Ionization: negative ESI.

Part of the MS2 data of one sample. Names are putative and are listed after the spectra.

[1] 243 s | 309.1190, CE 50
59.0132 (10.0) [C2H3O2-] 89.0238 (9.7) [C3H5O3-] 101.0240 (5.3) [C4H5O3-] 113.0254 (4.4) [C5H5O3-] 119.0351 (28.0) [C4H7O4-] 149.0271 (4.2) 309.1191 (100.0) [precursor]
[2] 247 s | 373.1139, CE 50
59.0134 (5.9) [C2H3O2-] 101.0256 (3.5) 108.0216 (5.8) 113.0242 (6.0) [C5H5O3-] 119.0366 (3.3) 150.0329 (3.4) 193.0513 (100.0) [C10H9O4-] 194.0526 (9.2) 373.1171 (14.4) [precursor]
[3] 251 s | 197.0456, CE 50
95.0128 (29.1) 123.0077 (85.3) 138.0315 (40.3) [C7H6O3-•] 166.9993 (40.4) 182.0229 (100.0) [C8H6O5-•]
[4] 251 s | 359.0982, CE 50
123.0088 (18.9) 138.0322 (13.3) [C7H6O3-•] 153.0555 (16.5) [C8H9O3-] 166.9985 (2.7) 182.0217 (9.5) 197.0459 (100.0) [C9H9O5-] 198.0488 (7.8) 359.0970 (3.2) [precursor]
[5] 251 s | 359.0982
197.0455 (100.0) [C9H9O5-] 198.0494 (10.2) 199.0493 (2.3)
[6] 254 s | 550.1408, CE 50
134.0248 (44.3) [C7H4NO2-] 162.0199 (43.1) 163.0222 (5.3) 164.0358 (4.3) [C8H6NO3-] 179.0562 (11.1) [C6H11O6-] 180.0300 (4.1) [C8H6NO4-] 324.0724 (18.1) [C14H14NO8-] 342.0828 (100.0) [C14H16NO9-] 343.0872 (15.9) 504.1355 (4.7) [C20H26NO14- (CH2O2 lost)]
[7] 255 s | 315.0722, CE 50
108.0216 (37.1) [C6H4O2-•] 109.0296 (10.2) [C6H5O2-] 110.0323 (1.7) 151.0397 (1.8) 152.0116 (56.3) [C7H4O4-•] 153.0191 (21.5) [C7H5O4-] 154.0212 (1.8) 165.0193 (2.3) [C8H5O4-] 225.0388 (1.7) 315.0724 (100.0) [precursor]
[8] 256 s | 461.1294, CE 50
93.0342 (15.1) [C6H5O-] 136.9444 (6.1) 137.0250 (100.0) [C7H5O3-] 138.0292 (12.8) 461.1319 (26.6) [precursor]

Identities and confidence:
1 (309.1190): Ion formula C12H21O9-; adduct and structure open.
2 (373.1139): Likely formula C16H22O10 ([M-H]-, ion C16H21O10-).
Ranked candidates for C16H22O10 [M-H]-: 0.15 COc1cc(C(=O)C(O)COC2OC(CO)C(O)C(O)C2O)ccc1O (in silico) | 0.06 COc1cc(C(=O)C(CO)OC2OC(CO)C(O)C(O)C2O)ccc1O (in silico) | 0.79 other
3 (197.0456): Ion formula C9H9O5-; adduct and structure open.
4 (359.0982): Ion formula C15H19O10-; adduct and structure open.
5 (359.0982): Likely formula C15H20O10 ([M-H]-, ion C15H19O10-).
Ranked candidates for C15H20O10 [M-H]-: 0.08 Glucosyringic acid, COc1cc(C(=O)O)cc(OC)c1OC1OC(CO)C(O)C(O)C1O | 0.05 6'-Methoxypolygoacetophenoside, COc1cc(O)c(OC2OC(CO)C(O)C(O)C2O)c(O)c1C(C)=O | 0.03 Benzoic acid + 1O, 2MeO, O-Hex, COc1cc(C(=O)OC2OC(CO)C(O)C(O)C2O)cc(OC)c1O | 0.84 other
6 (550.1408): DIBOA + O-Hex-Hex, O=C1C(OC2OC(CO)C(OC3OC(CO)C(O)C(O)C3O)C(O)C2O)Oc2ccccc2N1O or a close isomer (C20H27NO14, [M+HCOO]-).
Ranked candidates for C20H27NO14 [M+HCOO]-: 0.16 DIBOA + O-Hex-Hex, O=C1C(OC2OC(CO)C(OC3OC(CO)C(O)C(O)C3O)C(O)C2O)Oc2ccccc2N1O | 0.08 O=C1C(OC2OC(CO)C(O)C(O)C2O)Oc2ccccc2N1OC1OC(CO)C(O)C(O)C1O (in silico) | 0.76 other
7 (315.0722): Ion formula C13H15O9-; adduct and structure open.
8 (461.1294): Likely formula C19H26O13 ([M-H]-, ion C19H25O13-).
Ranked candidates for C19H26O13 [M-H]-: 0.27 O=C(OC1C(CO)OC(OC2(CO)OC(CO)C(O)C2O)C(O)C1O)c1ccc(O)cc1 | 0.14 O=C(OCC1OC(CO)(OC2OC(CO)C(O)C(O)C2O)C(O)C1O)c1ccc(O)cc1 | 0.14 O=C(OC1C(CO)OC(CO)(OC2OC(CO)C(O)C(O)C2O)C1O)c1ccc(O)cc1 | 0.10 O=C(OC1C(O)C(CO)OC(OC2(CO)OC(CO)C(O)C2O)C1O)c1ccc(O)cc1 | 0.08 O=C(OCC1OC(OC2(CO)OC(CO)C(O)C2O)C(O)C(O)C1O)c1ccccc1O | 0.27 other
